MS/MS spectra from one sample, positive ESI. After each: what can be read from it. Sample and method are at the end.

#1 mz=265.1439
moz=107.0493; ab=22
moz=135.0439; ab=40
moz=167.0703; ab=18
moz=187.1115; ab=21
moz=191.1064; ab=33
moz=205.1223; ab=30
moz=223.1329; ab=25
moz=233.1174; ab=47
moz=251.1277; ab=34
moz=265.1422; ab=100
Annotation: Ion formula C15H21O4+; adduct and structure open. It comes off at 7.4 min.
Fragment ions: 265.1422 = C15H21O4+ precursor; 251.1277 = C14H19O4+ (loss of CH2); 233.1174 = C14H17O3+ (loss of CH4O); 223.1329 = C13H19O3+ (loss of C2H2O); 205.1223 = C13H17O2+ (loss of C2H4O2); 191.1064 = C12H15O2+ (loss of C3H6O2); 187.1115 = C13H15O+ (loss of C2H6O3); 167.0703 = C9H11O3+ (loss of C6H10O); 135.0439 = C8H7O2+; 107.0493 = C7H7O+

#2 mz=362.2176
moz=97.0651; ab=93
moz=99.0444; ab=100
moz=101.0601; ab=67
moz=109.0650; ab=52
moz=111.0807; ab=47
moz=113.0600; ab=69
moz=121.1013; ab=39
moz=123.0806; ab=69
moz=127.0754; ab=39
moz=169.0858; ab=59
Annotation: Ion formula C17H32NO7+; adduct and structure open. It comes off at 7.5 min.
Fragment ions: 169.0858 = C9H13O3+; 127.0754 = C7H11O2+; 113.0600 = C6H9O2+; 111.0807 = C7H11O+; 109.0650 = C7H9O+; 101.0601 = C5H9O2+; 99.0444 = C5H7O2+; 97.0651 = C6H9O+

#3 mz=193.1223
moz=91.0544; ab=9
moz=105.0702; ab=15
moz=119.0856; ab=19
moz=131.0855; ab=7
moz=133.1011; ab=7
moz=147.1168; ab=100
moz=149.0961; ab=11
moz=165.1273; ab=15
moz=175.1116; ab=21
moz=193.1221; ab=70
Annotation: Ion formula C12H17O2+; adduct and structure open. It comes off at 7.4 min.
Fragment ions: 193.1221 = C12H17O2+ precursor; 175.1116 = C12H15O+ (loss of H2O); 165.1273 = C11H17O+ (loss of CO); 149.0961 = C10H13O+ (loss of C2H4O); 147.1168 = C11H15+ (loss of CH2O2); 133.1011 = C10H13+ (loss of C2H4O2); 131.0855 = C10H11+ (loss of C2H6O2); 119.0856 = C9H11+ (loss of C3H6O2); 105.0702 = C8H9+ (loss of C4H8O2); 91.0544 = C7H7+

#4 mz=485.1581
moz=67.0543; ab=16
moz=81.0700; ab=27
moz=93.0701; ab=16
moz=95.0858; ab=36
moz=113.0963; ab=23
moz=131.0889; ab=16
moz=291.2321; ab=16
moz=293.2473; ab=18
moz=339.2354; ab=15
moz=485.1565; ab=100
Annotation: Level 3: related to the [M+K]+ ion of syringaresinol, COc1cc(C2OCC3C(c4cc(OC)c(O)c(OC)c4)OCC23)cc(OC)c1O, with +C2H4 (+28.0313 Da). Ion C24H30KO8+, neutral C24H30O8. The formula is firmer than the structure. It comes off at 7.5 min.
Fragment ions: 485.1565 = C24H30KO8+ precursor; 113.0963 = C7H13O+; 95.0858 = C7H11+; 93.0701 = C7H9+; 81.0700 = C6H9+; 67.0543 = C5H7+

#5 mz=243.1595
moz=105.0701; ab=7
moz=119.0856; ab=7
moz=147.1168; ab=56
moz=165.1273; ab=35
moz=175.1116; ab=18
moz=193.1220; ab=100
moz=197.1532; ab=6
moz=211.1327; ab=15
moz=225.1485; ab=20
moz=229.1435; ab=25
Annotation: Ion formula C13H23O4+; adduct and structure open. It comes off at 7.4 min.
Fragment ions: 229.1435 = C12H21O4+ (loss of CH2); 225.1485 = C13H21O3+ (loss of H2O); 211.1327 = C12H19O3+ (loss of CH4O); 197.1532 = C12H21O2+ (loss of CH2O2); 193.1220 = C12H17O2+ (loss of CH6O2); 175.1116 = C12H15O+ (loss of CH8O3); 165.1273 = C11H17O+ (loss of C2H6O3); 147.1168 = C11H15+ (loss of C2H8O4); 119.0856 = C9H11+; 105.0701 = C8H9+

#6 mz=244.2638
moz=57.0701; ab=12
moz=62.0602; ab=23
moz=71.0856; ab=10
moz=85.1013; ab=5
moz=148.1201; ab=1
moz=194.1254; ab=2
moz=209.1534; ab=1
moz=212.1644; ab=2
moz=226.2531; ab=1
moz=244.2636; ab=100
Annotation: Ion C15H34NO+, likely [M+H]+ of C15H33NO; structure open. It comes off at 7.5 min.
Fragment ions: 244.2636 = C15H34NO+ precursor; 85.1013 = C6H13+; 71.0856 = C5H11+; 62.0602 = C2H8NO+; 57.0701 = C4H9+
Candidates for C15H33NO [M+H]+, with the chance of each: 2-(tridecan-2-ylamino)ethanol, CCCCCCCCCCCC(C)NCCO, p=16%; something else, p=84%

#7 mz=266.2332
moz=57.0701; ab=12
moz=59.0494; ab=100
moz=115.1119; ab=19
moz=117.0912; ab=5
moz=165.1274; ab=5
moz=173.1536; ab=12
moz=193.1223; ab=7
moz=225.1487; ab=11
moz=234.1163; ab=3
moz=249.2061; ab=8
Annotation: Ion C13H32NO4+, likely [M+NH4]+ of C13H28O4; structure open. Class: Organooxygen compounds. It comes off at 7.4 min.
Fragment ions: 249.2061 = C13H29O4+ (loss of NH3); 173.1536 = C10H21O2+ (loss of C3H11NO2); 117.0912 = C6H13O2+; 115.1119 = C7H15O+; 59.0494 = C3H7O+; 57.0701 = C4H9+

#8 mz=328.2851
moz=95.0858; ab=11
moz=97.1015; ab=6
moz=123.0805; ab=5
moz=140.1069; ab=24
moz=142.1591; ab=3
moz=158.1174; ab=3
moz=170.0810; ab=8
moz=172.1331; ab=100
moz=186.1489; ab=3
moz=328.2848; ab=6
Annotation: Ion formula C19H38NO3+; adduct and structure open. It comes off at 7.5 min.
Fragment ions: 328.2848 = C19H38NO3+ precursor; 172.1331 = C9H18NO2+; 140.1069 = C8H14NO+; 97.1015 = C7H13+; 95.0858 = C7H11+

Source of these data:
Listed for the study as a whole: environmental samples, Synechococcus
Instrument: Q Exactive
Method: positive mode, Q Exactive, MS2 DDA
Material: marine DOM extract with 15 ug/mL algae extract added
Project: DOM LCMS Interlab Ring Trial - Lab 2
Tags: Interlab DOM LCMS ring trial
MassIVE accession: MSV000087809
